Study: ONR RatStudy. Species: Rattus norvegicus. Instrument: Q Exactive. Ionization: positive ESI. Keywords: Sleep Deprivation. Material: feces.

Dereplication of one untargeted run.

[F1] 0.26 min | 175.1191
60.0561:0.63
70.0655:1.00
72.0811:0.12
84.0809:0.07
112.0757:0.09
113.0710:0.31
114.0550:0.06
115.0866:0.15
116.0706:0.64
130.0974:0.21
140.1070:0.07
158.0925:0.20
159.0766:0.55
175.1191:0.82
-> Tentative: Arginine (C6H14N4O2, [M+H]+), N=C(N)NCCCC(N)C(=O)O, or a close isomer. Class: Organic acids and derivatives > Carboxylic acids and derivatives.
Assigned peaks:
- m/z 175.1191 precursor
- m/z 158.0925 C6H12N3O2+ (loss of NH3)
- m/z 130.0974 C5H12N3O+ (loss of CH3NO)
- m/z 116.0706 C5H10NO2+ (loss of CH5N3)
- m/z 115.0866 C5H11N2O+ (loss of CH4N2O)
- m/z 113.0710 C5H9N2O+ (loss of CH6N2O)
- m/z 72.0811 C4H10N+ (loss of C2H5N3O2)
- m/z 70.0655 C4H8N+ (loss of C2H7N3O2)

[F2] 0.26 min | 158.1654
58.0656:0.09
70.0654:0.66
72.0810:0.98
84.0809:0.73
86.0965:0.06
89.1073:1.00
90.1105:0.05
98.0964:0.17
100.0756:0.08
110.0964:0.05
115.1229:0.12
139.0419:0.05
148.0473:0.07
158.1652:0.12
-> Likely formula C8H19N3 ([M+H]+, ion C8H20N3+). Class: Organonitrogen compounds.
Assigned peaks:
- m/z 158.1652 precursor
- m/z 115.1229 C6H15N2+ (loss of C2H5N)
- m/z 98.0964 C6H12N+ (loss of C2H8N2)
- m/z 89.1073 C4H13N2+ (loss of C4H7N)
- m/z 86.0965 C5H12N+ (loss of C3H8N2)
- m/z 84.0809 C5H10N+ (loss of C3H10N2)
- m/z 72.0810 C4H10N+ (loss of C4H10N2)
- m/z 70.0654 C4H8N+ (loss of C4H12N2)
- m/z 58.0656 C3H8N+ (loss of C5H12N2)
Possible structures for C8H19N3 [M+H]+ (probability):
- NCC=CCNCCCCN (in silico): 15%
- CNCCCNCC=CCN (in silico): 3%
- something else: 82%

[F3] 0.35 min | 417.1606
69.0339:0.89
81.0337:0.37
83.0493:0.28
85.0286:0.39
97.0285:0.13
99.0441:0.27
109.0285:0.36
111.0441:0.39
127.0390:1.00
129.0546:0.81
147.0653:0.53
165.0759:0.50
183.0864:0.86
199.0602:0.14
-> Likely formula C15H28O13 ([M+H]+, ion C15H29O13+).
Assigned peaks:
- m/z 199.0602 C9H11O5+
- m/z 183.0864 C6H15O6+
- m/z 165.0759 C6H13O5+
- m/z 147.0653 C6H11O4+
- m/z 129.0546 C6H9O3+
- m/z 127.0390 C6H7O3+
- m/z 111.0441 C6H7O2+
- m/z 109.0285 C6H5O2+
- m/z 99.0441 C5H7O2+
- m/z 97.0285 C5H5O2+
- m/z 85.0286 C4H5O2+
- m/z 83.0493 C5H7O+
- m/z 81.0337 C5H5O+
- m/z 69.0339 C4H5O+

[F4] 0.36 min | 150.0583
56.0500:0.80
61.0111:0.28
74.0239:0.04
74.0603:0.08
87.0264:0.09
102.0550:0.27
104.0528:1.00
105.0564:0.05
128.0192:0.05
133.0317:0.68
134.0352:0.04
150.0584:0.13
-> Putatively Methionine (C5H11NO2S, [M+H]+): CSCCC(N)C(=O)O. Belongs to Organic acids and derivatives / Carboxylic acids and derivatives.
Assigned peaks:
- m/z 150.0584 precursor
- m/z 133.0317 C5H9O2S+ (loss of NH3)
- m/z 104.0528 C4H10NS+ (loss of CH2O2)
- m/z 102.0550 C4H8NO2+ (loss of CH4S)
- m/z 87.0264 C4H7S+ (loss of CH5NO2)
- m/z 74.0603 C3H8NO+ (loss of C2H4OS)
- m/z 74.0239 C2H4NO2+ (loss of C3H8S)
- m/z 61.0111 C2H5S+ (loss of C3H7NO2)
- m/z 56.0500 C3H6N+ (loss of C2H6O2S)

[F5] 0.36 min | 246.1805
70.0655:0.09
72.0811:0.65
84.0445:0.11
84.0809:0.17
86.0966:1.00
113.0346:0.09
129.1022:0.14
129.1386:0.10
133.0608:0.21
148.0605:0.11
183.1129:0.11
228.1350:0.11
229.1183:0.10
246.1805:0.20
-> Likely formula C11H23N3O3 ([M+H]+, ion C11H24N3O3+). Class: Carboxylic acids and derivatives.
Assigned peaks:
- m/z 246.1805 precursor
- m/z 183.1129 C9H15N2O2+ (loss of C2H9NO)
- m/z 133.0608 C4H9N2O3+ (loss of C7H15N)
- m/z 129.1386 C7H17N2+ (loss of C4H7NO3)
- m/z 129.1022 C6H13N2O+ (loss of C5H11NO2)
- m/z 113.0346 C4H5N2O2+ (loss of C7H19NO)
- m/z 86.0966 C5H12N+ (loss of C6H12N2O3)
- m/z 84.0809 C5H10N+ (loss of C6H14N2O3)
- m/z 84.0445 C4H6NO+ (loss of C7H18N2O2)
- m/z 72.0811 C4H10N+ (loss of C7H14N2O3)
- m/z 70.0655 C4H8N+ (loss of C7H16N2O3)

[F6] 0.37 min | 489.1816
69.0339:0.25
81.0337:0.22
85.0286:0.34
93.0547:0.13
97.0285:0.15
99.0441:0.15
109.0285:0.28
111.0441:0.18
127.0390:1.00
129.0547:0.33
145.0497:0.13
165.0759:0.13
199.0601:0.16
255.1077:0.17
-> Likely formula C18H32O15 ([M+H]+, ion C18H33O15+).
Assigned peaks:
- m/z 255.1077 C9H19O8+
- m/z 199.0601 C9H11O5+
- m/z 165.0759 C6H13O5+
- m/z 145.0497 C6H9O4+
- m/z 129.0547 C6H9O3+
- m/z 127.0390 C6H7O3+
- m/z 111.0441 C6H7O2+
- m/z 109.0285 C6H5O2+
- m/z 99.0441 C5H7O2+
- m/z 97.0285 C5H5O2+
- m/z 93.0547 C3H9O3+
- m/z 85.0286 C4H5O2+
- m/z 81.0337 C5H5O+
- m/z 69.0339 C4H5O+

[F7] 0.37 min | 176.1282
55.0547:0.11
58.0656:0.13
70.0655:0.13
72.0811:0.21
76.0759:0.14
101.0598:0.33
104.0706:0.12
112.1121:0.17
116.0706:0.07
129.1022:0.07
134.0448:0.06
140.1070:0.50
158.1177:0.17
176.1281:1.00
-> Likely formula C8H17NO3 ([M+H]+, ion C8H18NO3+).
Assigned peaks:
- m/z 176.1281 precursor
- m/z 158.1177 C8H16NO2+ (loss of H2O)
- m/z 140.1070 C8H14NO+ (loss of 2 H2O)
- m/z 116.0706 C5H10NO2+ (loss of C3H8O)
- m/z 112.1121 C7H14N+ (loss of CH2O2 + H2O)
- m/z 104.0706 C4H10NO2+ (loss of C4H8O)
- m/z 101.0598 C5H9O2+ (loss of C3H9NO)
- m/z 76.0759 C3H10NO+ (loss of C5H8O2)
- m/z 72.0811 C4H10N+ (loss of C4H8O3)
- m/z 70.0655 C4H8N+ (loss of C4H10O3)
- m/z 58.0656 C3H8N+ (loss of C5H10O3)
- m/z 55.0547 C4H7+ (loss of C4H11NO3)
Possible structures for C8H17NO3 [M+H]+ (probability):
- 5-(2-hydroxypropylamino)pentanoic acid, CC(O)CNCCCCC(=O)O: 33%
- 5-(1-hydroxypropan-2-ylamino)pentanoic acid, CC(CO)NCCCCC(=O)O: 6%
- something else: 61%

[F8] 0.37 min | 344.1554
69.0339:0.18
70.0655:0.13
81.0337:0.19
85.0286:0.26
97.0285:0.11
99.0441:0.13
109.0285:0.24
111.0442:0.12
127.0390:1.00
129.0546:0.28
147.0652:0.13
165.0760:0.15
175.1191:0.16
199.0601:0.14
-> Likely formula C12H22O10 ([M+NH4]+, ion C12H26NO10+).
Assigned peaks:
- m/z 199.0601 C9H11O5+ (loss of C3H15NO5)
- m/z 165.0760 C6H13O5+ (loss of C6H13NO5)
- m/z 147.0652 C6H11O4+ (loss of C6H15NO6)
- m/z 129.0546 C6H9O3+
- m/z 127.0390 C6H7O3+
- m/z 111.0442 C6H7O2+
- m/z 109.0285 C6H5O2+
- m/z 99.0441 C5H7O2+
- m/z 97.0285 C5H5O2+
- m/z 85.0286 C4H5O2+
- m/z 81.0337 C5H5O+
- m/z 69.0339 C4H5O+

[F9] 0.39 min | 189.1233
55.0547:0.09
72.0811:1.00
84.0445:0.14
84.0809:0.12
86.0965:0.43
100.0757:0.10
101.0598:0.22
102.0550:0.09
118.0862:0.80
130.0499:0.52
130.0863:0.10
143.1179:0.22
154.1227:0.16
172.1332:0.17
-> Likely formula C8H16N2O3 ([M+H]+, ion C8H17N2O3+). Class: Carboxylic acids and derivatives.
Assigned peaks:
- m/z 143.1179 C7H15N2O+ (loss of CH2O2)
- m/z 130.0863 C6H12NO2+ (loss of C2H5NO)
- m/z 130.0499 C5H8NO3+ (loss of C3H9N)
- m/z 118.0862 C5H12NO2+ (loss of C3H5NO)
- m/z 102.0550 C4H8NO2+ (loss of C4H9NO)
- m/z 101.0598 C5H9O2+ (loss of C3H8N2O)
- m/z 100.0757 C5H10NO+ (loss of C3H7NO2)
- m/z 86.0965 C5H12N+ (loss of C3H5NO3)
- m/z 84.0809 C5H10N+ (loss of C3H7NO3)
- m/z 84.0445 C4H6NO+ (loss of C4H11NO2)
- m/z 72.0811 C4H10N+ (loss of C4H7NO3)
- m/z 55.0547 C4H7+ (loss of C4H10N2O3)
Possible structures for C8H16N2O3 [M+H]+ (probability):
- Ala-Val, CC(N)C(=O)NC(C(=O)O)C(C)C: 15%
- 2-(3-aminopropanoylamino)-3-methylbutanoic acid, CC(C)C(NC(=O)CCN)C(=O)O: 4%
- something else: 81%

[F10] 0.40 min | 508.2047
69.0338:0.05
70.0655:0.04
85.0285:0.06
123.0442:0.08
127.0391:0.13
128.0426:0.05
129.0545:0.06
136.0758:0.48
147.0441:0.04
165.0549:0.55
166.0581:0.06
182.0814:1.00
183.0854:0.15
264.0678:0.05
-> No annotation.

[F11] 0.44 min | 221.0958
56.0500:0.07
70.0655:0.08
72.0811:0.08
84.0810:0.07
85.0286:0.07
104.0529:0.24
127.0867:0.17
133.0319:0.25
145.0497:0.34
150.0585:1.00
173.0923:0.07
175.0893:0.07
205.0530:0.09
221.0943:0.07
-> Likely formula C8H16N2O3S ([M+H]+, ion C8H17N2O3S+). Class: Carboxylic acids and derivatives.
Assigned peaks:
- m/z 221.0943 precursor
- m/z 175.0893 C7H15N2OS+ (loss of CH2O2)
- m/z 173.0923 C7H13N2O3+ (loss of CH4S)
- m/z 150.0585 C5H12NO2S+ (loss of C3H5NO)
- m/z 133.0319 C5H9O2S+ (loss of C3H8N2O)
- m/z 127.0867 C6H11N2O+ (loss of C2H6O2S)
- m/z 104.0529 C4H10NS+ (loss of C4H7NO3)
- m/z 85.0286 C4H5O2+ (loss of C4H12N2OS)
- m/z 84.0810 C5H10N+ (loss of C3H7NO3S)
- m/z 72.0811 C4H10N+ (loss of C4H7NO3S)
- m/z 70.0655 C4H8N+ (loss of C4H9NO3S)
- m/z 56.0500 C3H6N+ (loss of C5H11NO3S)
Possible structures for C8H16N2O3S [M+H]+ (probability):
- Alanyl-methionine, CSCCC(NC(=O)C(C)N)C(=O)O: 30%
- something else: 70%

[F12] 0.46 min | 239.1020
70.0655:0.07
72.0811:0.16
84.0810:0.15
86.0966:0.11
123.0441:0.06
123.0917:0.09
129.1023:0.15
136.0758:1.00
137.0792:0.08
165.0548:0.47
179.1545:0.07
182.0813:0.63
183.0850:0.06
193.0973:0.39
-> [M+H]+ of C11H14N2O4. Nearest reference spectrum Gly-Tyr, NCC(O)=NC(Cc1ccc(O)cc1)C(=O)O; the fit is partial, so an isomer is as likely. Class: Carboxylic acids and derivatives.
Assigned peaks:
- m/z 193.0973 C10H13N2O2+ (loss of CH2O2)
- m/z 182.0813 C9H12NO3+ (loss of C2H3NO)
- m/z 165.0548 C9H9O3+ (loss of C2H6N2O)
- m/z 136.0758 C8H10NO+ (loss of C3H5NO3)
- m/z 123.0441 C7H7O2+ (loss of C4H8N2O2)
- m/z 86.0966 C5H12N+ (loss of C6H3NO4)
- m/z 84.0810 C5H10N+ (loss of C6H5NO4)
- m/z 72.0811 C4H10N+ (loss of C7H5NO4)
- m/z 70.0655 C4H8N+ (loss of C7H7NO4)

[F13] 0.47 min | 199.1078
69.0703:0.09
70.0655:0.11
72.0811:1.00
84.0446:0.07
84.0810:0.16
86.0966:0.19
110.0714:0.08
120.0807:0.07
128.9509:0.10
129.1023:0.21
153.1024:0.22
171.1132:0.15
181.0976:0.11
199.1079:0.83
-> The ion is C9H15N2O3+. Class: Carboxylic acids and derivatives.
Assigned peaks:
- m/z 199.1079 precursor
- m/z 181.0976 C9H13N2O2+ (loss of H2O)
- m/z 171.1132 C8H15N2O2+ (loss of CO)
- m/z 153.1024 C8H13N2O+ (loss of CH2O2)
- m/z 129.1023 C6H13N2O+ (loss of C3H2O2)
- m/z 120.0807 C8H10N+ (loss of CH5NO3)
- m/z 86.0966 C5H12N+ (loss of C4H3NO3)
- m/z 84.0810 C5H10N+ (loss of C4H5NO3)
- m/z 84.0446 C4H6NO+ (loss of C5H9NO2)
- m/z 72.0811 C4H10N+ (loss of C5H5NO3)
- m/z 70.0655 C4H8N+ (loss of C5H7NO3)
- m/z 69.0703 C5H9+ (loss of C4H6N2O3)

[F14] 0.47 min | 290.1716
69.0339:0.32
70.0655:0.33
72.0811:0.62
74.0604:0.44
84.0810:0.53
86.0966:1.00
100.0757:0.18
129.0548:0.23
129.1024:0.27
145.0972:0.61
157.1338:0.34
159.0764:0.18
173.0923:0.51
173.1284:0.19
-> Likely formula C12H23N3O5 ([M+H]+, ion C12H24N3O5+).
Assigned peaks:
- m/z 173.1284 C8H17N2O2+ (loss of C4H7NO3)
- m/z 173.0923 C7H13N2O3+ (loss of C5H11NO2)
- m/z 159.0764 C6H11N2O3+ (loss of C6H13NO2)
- m/z 157.1338 C8H17N2O+ (loss of C4H7NO4)
- m/z 145.0972 C6H13N2O2+ (loss of C6H11NO3)
- m/z 129.1024 C6H13N2O+ (loss of C6H11NO4)
- m/z 129.0548 C6H9O3+ (loss of C6H15N3O2)
- m/z 100.0757 C5H10NO+ (loss of C7H14N2O4)
- m/z 86.0966 C5H12N+
- m/z 84.0810 C5H10N+
- m/z 74.0604 C3H8NO+
- m/z 72.0811 C4H10N+
- m/z 70.0655 C4H8N+
- m/z 69.0339 C4H5O+

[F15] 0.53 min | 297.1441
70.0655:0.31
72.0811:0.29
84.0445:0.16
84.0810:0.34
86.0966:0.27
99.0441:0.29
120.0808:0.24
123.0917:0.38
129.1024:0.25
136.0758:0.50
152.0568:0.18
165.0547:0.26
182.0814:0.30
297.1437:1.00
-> Level 4: C14H20N2O5 | [M+H]+.
Assigned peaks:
- m/z 297.1437 precursor
- m/z 182.0814 C9H12NO3+ (loss of C5H9NO2)
- m/z 165.0547 C9H9O3+ (loss of C5H12N2O2)
- m/z 136.0758 C8H10NO+ (loss of C6H11NO4)
- m/z 129.1024 C6H13N2O+ (loss of C8H8O4)
- m/z 123.0917 C7H11N2+ (loss of C7H10O5)
- m/z 120.0808 C8H10N+ (loss of C6H11NO5)
- m/z 99.0441 C5H7O2+ (loss of C9H14N2O3)
- m/z 86.0966 C5H12N+
- m/z 84.0810 C5H10N+
- m/z 84.0445 C4H6NO+
- m/z 72.0811 C4H10N+
- m/z 70.0655 C4H8N+

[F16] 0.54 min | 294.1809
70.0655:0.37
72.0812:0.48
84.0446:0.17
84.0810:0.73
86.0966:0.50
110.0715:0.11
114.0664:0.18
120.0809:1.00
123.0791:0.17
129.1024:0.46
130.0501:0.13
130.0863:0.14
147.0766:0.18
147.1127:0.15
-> Ion formula probably C15H24N3O3+.
Assigned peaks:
- m/z 147.1127 C6H15N2O2+ (loss of C9H9NO)
- m/z 147.0766 C5H11N2O3+ (loss of C10H13N)
- m/z 130.0863 C6H12NO2+ (loss of C9H12N2O)
- m/z 130.0501 C5H8NO3+ (loss of C10H16N2)
- m/z 129.1024 C6H13N2O+ (loss of C9H11NO2)
- m/z 123.0791 C6H9N3+•
- m/z 120.0809 C8H10N+ (loss of C7H14N2O3)
- m/z 114.0664 C4H8N3O+ (loss of C11H16O2)
- m/z 110.0715 C5H8N3+ (loss of C10H16O3)
- m/z 86.0966 C5H12N+
- m/z 84.0810 C5H10N+
- m/z 84.0446 C4H6NO+
- m/z 72.0812 C4H10N+
- m/z 70.0655 C4H8N+

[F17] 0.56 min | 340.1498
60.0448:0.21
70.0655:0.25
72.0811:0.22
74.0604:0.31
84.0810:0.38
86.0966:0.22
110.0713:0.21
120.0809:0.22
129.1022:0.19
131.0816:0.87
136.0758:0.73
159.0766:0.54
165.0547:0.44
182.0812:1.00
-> Likely formula C15H21N3O6 ([M+H]+, ion C15H22N3O6+).
Assigned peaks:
- m/z 182.0812 C9H12NO3+ (loss of C6H10N2O3)
- m/z 165.0547 C9H9O3+ (loss of C6H13N3O3)
- m/z 159.0766 C6H11N2O3+ (loss of C9H11NO3)
- m/z 136.0758 C8H10NO+
- m/z 131.0816 C5H11N2O2+
- m/z 129.1022 C6H13N2O+
- m/z 120.0809 C8H10N+
- m/z 110.0713 C5H8N3+
- m/z 86.0966 C5H12N+
- m/z 84.0810 C5H10N+
- m/z 74.0604 C3H8NO+
- m/z 72.0811 C4H10N+
- m/z 70.0655 C4H8N+
- m/z 60.0448 C2H6NO+
Possible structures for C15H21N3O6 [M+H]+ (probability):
- Ser-Ala-Tyr, CC(NC(=O)C(N)CO)C(=O)NC(Cc1ccc(O)cc1)C(=O)O: 15%
- something else: 85%

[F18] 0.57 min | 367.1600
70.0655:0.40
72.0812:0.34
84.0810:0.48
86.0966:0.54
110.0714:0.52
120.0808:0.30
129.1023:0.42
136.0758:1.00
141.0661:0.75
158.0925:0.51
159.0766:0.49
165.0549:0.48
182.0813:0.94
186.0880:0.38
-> Likely formula C16H22N4O6 ([M+H]+, ion C16H23N4O6+).
Assigned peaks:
- m/z 186.0880 C7H12N3O3+ (loss of C9H11NO3)
- m/z 182.0813 C9H12NO3+ (loss of C7H11N3O3)
- m/z 165.0549 C9H9O3+
- m/z 159.0766 C6H11N2O3+
- m/z 158.0925 C6H12N3O2+
- m/z 141.0661 C6H9N2O2+
- m/z 136.0758 C8H10NO+
- m/z 129.1023 C6H13N2O+
- m/z 120.0808 C8H10N+
- m/z 110.0714 C5H8N3+
- m/z 86.0966 C5H12N+
- m/z 84.0810 C5H10N+
- m/z 72.0812 C4H10N+
- m/z 70.0655 C4H8N+

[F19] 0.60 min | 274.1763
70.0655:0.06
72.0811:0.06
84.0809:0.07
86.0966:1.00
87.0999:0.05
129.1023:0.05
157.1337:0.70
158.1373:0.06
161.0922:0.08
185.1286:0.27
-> Likely formula C12H23N3O4 ([M+H]+, ion C12H24N3O4+). Class: Polypeptides.
Assigned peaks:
- m/z 185.1286 C9H17N2O2+ (loss of C3H7NO2)
- m/z 161.0922 C6H13N2O3+ (loss of C6H11NO)
- m/z 157.1337 C8H17N2O+ (loss of C4H7NO3)
- m/z 129.1023 C6H13N2O+ (loss of C6H11NO3)
- m/z 86.0966 C5H12N+ (loss of C7H12N2O4)
- m/z 84.0809 C5H10N+ (loss of C7H14N2O4)
- m/z 72.0811 C4H10N+
- m/z 70.0655 C4H8N+
Possible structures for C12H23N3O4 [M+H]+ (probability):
- Ile-Ala-Ala, CCC(C)C(N)C(=O)NC(C)C(=O)NC(C)C(=O)O: 15%
- Leu-Ala-Ala, CC(C)CC(N)C(=O)NC(C)C(=O)NC(C)C(=O)O: 11%
- something else: 74%

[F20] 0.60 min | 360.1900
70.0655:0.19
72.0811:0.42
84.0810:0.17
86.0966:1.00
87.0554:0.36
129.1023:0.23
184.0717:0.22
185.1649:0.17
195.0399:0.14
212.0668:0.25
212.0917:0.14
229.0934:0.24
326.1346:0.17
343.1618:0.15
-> Likely formula C14H25N5O6 ([M+H]+, ion C14H26N5O6+). Class: Polypeptides.
Assigned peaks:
- m/z 343.1618 C14H23N4O6+ (loss of NH3)
- m/z 229.0934 C8H13N4O4+ (loss of C6H13NO2)
- m/z 212.0917 C10H14NO4+ (loss of C4H12N4O2)
- m/z 212.0668 C8H10N3O4+ (loss of C6H16N2O2)
- m/z 195.0399 C8H7N2O4+ (loss of C6H19N3O2)
- m/z 185.1649 C10H21N2O+ (loss of C4H5N3O5)
- m/z 184.0717 C7H10N3O3+ (loss of C7H16N2O3)
- m/z 129.1023 C6H13N2O+
- m/z 87.0554 C3H7N2O+
- m/z 86.0966 C5H12N+
- m/z 84.0810 C5H10N+
- m/z 72.0811 C4H10N+
- m/z 70.0655 C4H8N+
Possible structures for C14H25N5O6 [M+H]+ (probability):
- Asn-Asn-Ile, CCC(C)C(NC(=O)C(CC(N)=O)NC(=O)C(N)CC(N)=O)C(=O)O: 23%
- Asn-Asn-Leu, CC(C)CC(NC(=O)C(CC(N)=O)NC(=O)C(N)CC(N)=O)C(=O)O: 8%
- something else: 69%

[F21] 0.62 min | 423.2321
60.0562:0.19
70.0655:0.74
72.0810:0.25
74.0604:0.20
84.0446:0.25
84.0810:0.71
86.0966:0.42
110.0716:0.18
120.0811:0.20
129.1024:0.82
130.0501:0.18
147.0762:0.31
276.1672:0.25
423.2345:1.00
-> Likely formula C19H30N6O5 ([M+H]+, ion C19H31N6O5+). Class: Polypeptides.
Assigned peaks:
- m/z 423.2345 precursor
- m/z 276.1672 C10H22N5O4+ (loss of C9H9NO)
- m/z 147.0762 C5H11N2O3+
- m/z 130.0501 C5H8NO3+
- m/z 129.1024 C6H13N2O+
- m/z 120.0811 C8H10N+
- m/z 110.0716 C5H8N3+
- m/z 86.0966 C5H12N+
- m/z 84.0810 C5H10N+
- m/z 84.0446 C4H6NO+
- m/z 74.0604 C3H8NO+
- m/z 72.0810 C4H10N+
- m/z 70.0655 C4H8N+

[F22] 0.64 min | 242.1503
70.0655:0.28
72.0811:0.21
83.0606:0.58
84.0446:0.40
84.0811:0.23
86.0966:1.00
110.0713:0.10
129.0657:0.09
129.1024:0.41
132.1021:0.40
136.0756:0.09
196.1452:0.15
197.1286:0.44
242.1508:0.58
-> The ion is C11H20N3O3+. Class: Carboxylic acids and derivatives.
Assigned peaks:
- m/z 242.1508 precursor
- m/z 197.1286 C10H17N2O2+ (loss of CH3NO)
- m/z 196.1452 C10H18N3O+ (loss of CH2O2)
- m/z 136.0756 C8H10NO+ (loss of C3H10N2O2)
- m/z 132.1021 C6H14NO2+ (loss of C5H6N2O)
- m/z 129.1024 C6H13N2O+ (loss of C5H7NO2)
- m/z 129.0657 C5H9N2O2+ (loss of C6H11NO)
- m/z 110.0713 C5H8N3+ (loss of C6H12O3)
- m/z 86.0966 C5H12N+ (loss of C6H8N2O3)
- m/z 84.0811 C5H10N+ (loss of C6H10N2O3)
- m/z 84.0446 C4H6NO+ (loss of C7H14N2O2)
- m/z 83.0606 C4H7N2+ (loss of C7H13NO3)
- m/z 72.0811 C4H10N+ (loss of C7H10N2O3)
- m/z 70.0655 C4H8N+ (loss of C7H12N2O3)
Possible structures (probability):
- Gln-Leu, CC(C)CC(NC(=O)C(N)CCC(N)=O)C(=O)O as [M+H-H2O]+: 8%
- CC(C)CC1NC(=O)C(CCC(N)=O)NC1=O as [M+H]+: 6%
- Gln-Ile, CCC(C)C(NC(=O)C(N)CCC(N)=O)C(=O)O as [M+H-H2O]+: 3%
- something else: 83%

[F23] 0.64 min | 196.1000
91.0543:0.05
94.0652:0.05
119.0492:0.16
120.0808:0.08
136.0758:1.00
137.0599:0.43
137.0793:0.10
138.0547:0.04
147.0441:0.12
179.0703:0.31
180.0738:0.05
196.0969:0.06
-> No annotation.

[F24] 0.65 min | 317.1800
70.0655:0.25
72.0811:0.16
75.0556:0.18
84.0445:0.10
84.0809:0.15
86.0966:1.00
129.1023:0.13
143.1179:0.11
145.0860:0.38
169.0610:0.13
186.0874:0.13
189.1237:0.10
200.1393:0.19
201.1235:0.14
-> Likely formula C13H24N4O5 ([M+H]+, ion C13H25N4O5+).
Assigned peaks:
- m/z 201.1235 C9H17N2O3+ (loss of C4H8N2O2)
- m/z 200.1393 C9H18N3O2+ (loss of C4H7NO3)
- m/z 189.1237 C8H17N2O3+ (loss of C5H8N2O2)
- m/z 186.0874 C7H12N3O3+ (loss of C6H13NO2)
- m/z 169.0610 C7H9N2O3+ (loss of C6H16N2O2)
- m/z 145.0860 C7H13O3+ (loss of C6H12N4O2)
- m/z 143.1179 C7H15N2O+ (loss of C6H10N2O4)
- m/z 129.1023 C6H13N2O+ (loss of C7H12N2O4)
- m/z 86.0966 C5H12N+
- m/z 84.0809 C5H10N+
- m/z 84.0445 C4H6NO+
- m/z 75.0556 C2H7N2O+
- m/z 72.0811 C4H10N+
- m/z 70.0655 C4H8N+

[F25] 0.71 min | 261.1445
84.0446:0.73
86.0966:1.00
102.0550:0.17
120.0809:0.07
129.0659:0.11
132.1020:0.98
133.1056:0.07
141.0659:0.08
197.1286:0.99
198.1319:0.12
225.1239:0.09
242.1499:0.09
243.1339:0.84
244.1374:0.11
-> Likely formula C11H20N2O5 ([M+H]+, ion C11H21N2O5+). Class: Carboxylic acids and derivatives.
Assigned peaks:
- m/z 243.1339 C11H19N2O4+ (loss of H2O)
- m/z 225.1239 C11H17N2O3+ (loss of 2 H2O)
- m/z 197.1286 C10H17N2O2+ (loss of CH2O2 + H2O)
- m/z 141.0659 C6H9N2O2+ (loss of C5H12O3)
- m/z 132.1020 C6H14NO2+ (loss of C5H7NO3)
- m/z 129.0659 C5H9N2O2+ (loss of C6H12O3)
- m/z 120.0809 C8H10N+ (loss of C3H11NO5)
- m/z 102.0550 C4H8NO2+ (loss of C7H13NO3)
- m/z 86.0966 C5H12N+ (loss of C6H9NO5)
- m/z 84.0446 C4H6NO+ (loss of C7H15NO4)
Possible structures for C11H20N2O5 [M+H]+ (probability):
- glutamylisoleucine, CCC(C)C(NC(=O)C(N)CCC(=O)O)C(=O)O: 43%
- Glu-Leu, CC(C)CC(NC(=O)C(N)CCC(=O)O)C(=O)O: 3%
- gamma-Glu-Ile, CCC(C)C(NC(=O)CCC(N)C(=O)O)C(=O)O: 3%
- something else: 51%

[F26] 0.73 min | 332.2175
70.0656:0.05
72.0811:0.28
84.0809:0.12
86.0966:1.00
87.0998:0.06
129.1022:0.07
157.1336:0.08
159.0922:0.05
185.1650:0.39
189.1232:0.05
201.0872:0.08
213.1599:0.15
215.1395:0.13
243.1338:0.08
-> Likely formula C15H29N3O5 ([M+H]+, ion C15H30N3O5+).
Assigned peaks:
- m/z 243.1338 C11H19N2O4+ (loss of C4H11NO)
- m/z 215.1395 C10H19N2O3+ (loss of C5H11NO2)
- m/z 213.1599 C11H21N2O2+ (loss of C4H9NO3)
- m/z 201.0872 C8H13N2O4+ (loss of C7H17NO)
- m/z 189.1232 C8H17N2O3+ (loss of C7H13NO2)
- m/z 185.1650 C10H21N2O+ (loss of C5H9NO4)
- m/z 159.0922 C10H11N2+ (loss of C5H19NO5)
- m/z 157.1336 C8H17N2O+ (loss of C7H13NO4)
- m/z 129.1022 C6H13N2O+
- m/z 86.0966 C5H12N+
- m/z 84.0809 C5H10N+
- m/z 72.0811 C4H10N+
- m/z 70.0656 C4H8N+

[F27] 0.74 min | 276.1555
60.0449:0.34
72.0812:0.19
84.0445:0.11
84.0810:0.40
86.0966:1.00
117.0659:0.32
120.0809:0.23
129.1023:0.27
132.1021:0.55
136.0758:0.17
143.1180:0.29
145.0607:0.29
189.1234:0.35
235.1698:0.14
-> Likely formula C11H21N3O5 ([M+H]+, ion C11H22N3O5+). Class: Carboxylic acids and derivatives.
Assigned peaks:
- m/z 189.1234 C8H17N2O3+ (loss of C3H5NO2)
- m/z 145.0607 C5H9N2O3+ (loss of C6H13NO2)
- m/z 143.1180 C7H15N2O+ (loss of C4H7NO4)
- m/z 136.0758 C8H10NO+ (loss of C3H12N2O4)
- m/z 132.1021 C6H14NO2+ (loss of C5H8N2O3)
- m/z 129.1023 C6H13N2O+ (loss of C5H9NO4)
- m/z 120.0809 C8H10N+ (loss of C3H12N2O5)
- m/z 117.0659 C4H9N2O2+ (loss of C7H13NO3)
- m/z 86.0966 C5H12N+ (loss of C6H10N2O5)
- m/z 84.0810 C5H10N+ (loss of C6H12N2O5)
- m/z 84.0445 C4H6NO+ (loss of C7H16N2O4)
- m/z 72.0812 C4H10N+
- m/z 60.0449 C2H6NO+
Possible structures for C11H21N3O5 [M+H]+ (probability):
- Ser-Gly-Leu, CC(C)CC(NC(=O)CNC(=O)C(N)CO)C(=O)O: 45%
- Ser-Gly-Ile, CCC(C)C(NC(=O)CNC(=O)C(N)CO)C(=O)O: 5%
- something else: 50%

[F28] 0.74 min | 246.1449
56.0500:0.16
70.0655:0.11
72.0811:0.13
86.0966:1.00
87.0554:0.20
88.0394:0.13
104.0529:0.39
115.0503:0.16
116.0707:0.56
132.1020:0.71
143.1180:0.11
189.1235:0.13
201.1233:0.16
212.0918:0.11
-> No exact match. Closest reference: aspartylleucine, CC(C)CC(NC(=O)C(N)CC(=O)O)C(=O)O ([M+H]+ 247.1288), shifted by -0.9840 (+HN -O). 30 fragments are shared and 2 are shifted. Likely C10H19N3O4, observed as [M+H]+. Suggests O replaced by NH (such as acid to amide). Treat the relationship as a lead only.
Assigned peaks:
- m/z 201.1233 C9H17N2O3+ (loss of CH3NO)
- m/z 189.1235 C8H17N2O3+ (loss of C2H3NO)
- m/z 143.1180 C7H15N2O+ (loss of C3H5NO3)
- m/z 132.1020 C6H14NO2+ (loss of C4H6N2O2)
- m/z 116.0707 C5H10NO2+ (loss of C5H10N2O2)
- m/z 115.0503 C4H7N2O2+ (loss of C6H13NO2)
- m/z 88.0394 C3H6NO2+ (loss of C7H14N2O2)
- m/z 87.0554 C3H7N2O+ (loss of C7H13NO3)
- m/z 86.0966 C5H12N+ (loss of C5H8N2O4)
- m/z 72.0811 C4H10N+ (loss of C6H10N2O4)
- m/z 70.0655 C4H8N+ (loss of C6H12N2O4)
- m/z 56.0500 C3H6N+ (loss of C7H14N2O4)

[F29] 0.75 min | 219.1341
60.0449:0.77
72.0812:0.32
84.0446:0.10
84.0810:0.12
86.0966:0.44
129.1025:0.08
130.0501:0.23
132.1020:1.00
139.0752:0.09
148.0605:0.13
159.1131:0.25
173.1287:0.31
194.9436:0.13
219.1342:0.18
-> The ion is C9H19N2O4+. Class: Carboxylic acids and derivatives.
Assigned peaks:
- m/z 219.1342 precursor
- m/z 173.1287 C8H17N2O2+ (loss of CH2O2)
- m/z 159.1131 C7H15N2O2+ (loss of C2H4O2)
- m/z 148.0605 C5H10NO4+ (loss of C4H9N)
- m/z 139.0752 C8H11O2+ (loss of CH8N2O2)
- m/z 132.1020 C6H14NO2+ (loss of C3H5NO2)
- m/z 130.0501 C5H8NO3+ (loss of C4H11NO)
- m/z 129.1025 C6H13N2O+ (loss of C3H6O3)
- m/z 86.0966 C5H12N+ (loss of C4H7NO4)
- m/z 84.0810 C5H10N+ (loss of C4H9NO4)
- m/z 84.0446 C4H6NO+ (loss of C5H13NO3)
- m/z 72.0812 C4H10N+ (loss of C5H9NO4)
- m/z 60.0449 C2H6NO+ (loss of C7H13NO3)

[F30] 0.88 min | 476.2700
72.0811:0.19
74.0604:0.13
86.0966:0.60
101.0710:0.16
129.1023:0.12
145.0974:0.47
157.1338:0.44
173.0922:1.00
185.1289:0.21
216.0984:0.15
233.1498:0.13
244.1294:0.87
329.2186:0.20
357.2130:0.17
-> Likely formula C20H37N5O8 ([M+H]+, ion C20H38N5O8+).
Assigned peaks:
- m/z 357.2130 C16H29N4O5+ (loss of C4H9NO3)
- m/z 329.2186 C15H29N4O4+ (loss of C5H9NO4)
- m/z 244.1294 C10H18N3O4+
- m/z 233.1498 C10H21N2O4+
- m/z 216.0984 C8H14N3O4+
- m/z 185.1289 C9H17N2O2+
- m/z 173.0922 C7H13N2O3+
- m/z 157.1338 C8H17N2O+
- m/z 145.0974 C6H13N2O2+
- m/z 129.1023 C6H13N2O+
- m/z 101.0710 C4H9N2O+
- m/z 86.0966 C5H12N+
- m/z 74.0604 C3H8NO+
- m/z 72.0811 C4H10N+

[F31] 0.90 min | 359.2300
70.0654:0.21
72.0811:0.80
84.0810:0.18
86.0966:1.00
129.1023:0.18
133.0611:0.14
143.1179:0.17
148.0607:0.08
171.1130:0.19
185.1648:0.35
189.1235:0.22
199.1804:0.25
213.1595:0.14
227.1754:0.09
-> Likely formula C16H30N4O5 ([M+H]+, ion C16H31N4O5+). Class: Polypeptides.
Assigned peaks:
- m/z 227.1754 C12H23N2O2+ (loss of C4H8N2O3)
- m/z 213.1595 C11H21N2O2+ (loss of C5H10N2O3)
- m/z 199.1804 C11H23N2O+ (loss of C5H8N2O4)
- m/z 189.1235 C8H17N2O3+ (loss of C8H14N2O2)
- m/z 185.1648 C10H21N2O+ (loss of C6H10N2O4)
- m/z 171.1130 C8H15N2O2+ (loss of C8H16N2O3)
- m/z 148.0607 C5H10NO4+
- m/z 143.1179 C7H15N2O+
- m/z 133.0611 C4H9N2O3+
- m/z 129.1023 C6H13N2O+
- m/z 86.0966 C5H12N+
- m/z 84.0810 C5H10N+
- m/z 72.0811 C4H10N+
- m/z 70.0654 C4H8N+

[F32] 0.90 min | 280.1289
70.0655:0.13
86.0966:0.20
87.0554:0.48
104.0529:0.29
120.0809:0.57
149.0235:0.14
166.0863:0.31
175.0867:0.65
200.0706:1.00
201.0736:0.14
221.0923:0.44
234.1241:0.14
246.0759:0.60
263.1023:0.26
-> Neutral formula C13H17N3O4 ([M+H]+); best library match asparaginyl-phenylalanine, SMILES NC(=O)CC(N)C(=O)NC(Cc1ccccc1)C(=O)O. (Organic acids and derivatives > Carboxylic acids and derivatives).
Assigned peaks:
- m/z 263.1023 C13H15N2O4+ (loss of NH3)
- m/z 234.1241 C12H16N3O2+ (loss of CH2O2)
- m/z 221.0923 C11H13N2O3+ (*C(N)C(=O)NC(Cc1ccccc1)C(=O)O)
- m/z 200.0706 C12H10NO2+ (loss of CH8N2O2)
- m/z 175.0867 C10H11N2O+ (loss of C3H7NO3)
- m/z 166.0863 C9H12NO2+ (*NC(Cc1ccccc1)C(=O)O)
- m/z 149.0235 C8H5O3+ (loss of C5H13N3O)
- m/z 120.0809 C8H10N+ phenylalanine immonium
- m/z 87.0554 C3H7N2O+ (loss of C10H11NO3)
- m/z 86.0966 C5H12N+ (loss of C8H6N2O4)
- m/z 70.0655 C4H8N+

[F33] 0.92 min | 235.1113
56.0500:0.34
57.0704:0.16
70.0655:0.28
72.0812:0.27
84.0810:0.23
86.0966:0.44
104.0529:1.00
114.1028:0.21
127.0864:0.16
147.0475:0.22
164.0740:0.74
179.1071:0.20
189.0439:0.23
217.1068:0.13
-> Likely formula C9H18N2O3S ([M+H]+, ion C9H19N2O3S+). Class: Carboxylic acids and derivatives.
Assigned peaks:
- m/z 164.0740 C6H14NO2S+ (loss of C3H5NO)
- m/z 147.0475 C6H11O2S+ (loss of C3H8N2O)
- m/z 127.0864 C6H11N2O+ (loss of C3H8O2S)
- m/z 104.0529 C4H10NS+ (loss of C5H9NO3)
- m/z 86.0966 C5H12N+ (loss of C4H7NO3S)
- m/z 84.0810 C5H10N+ (loss of C4H9NO3S)
- m/z 72.0812 C4H10N+ (loss of C5H9NO3S)
- m/z 70.0655 C4H8N+ (loss of C5H11NO3S)
- m/z 57.0704 C4H9+ (loss of C5H10N2O3S)
- m/z 56.0500 C3H6N+ (loss of C6H13NO3S)
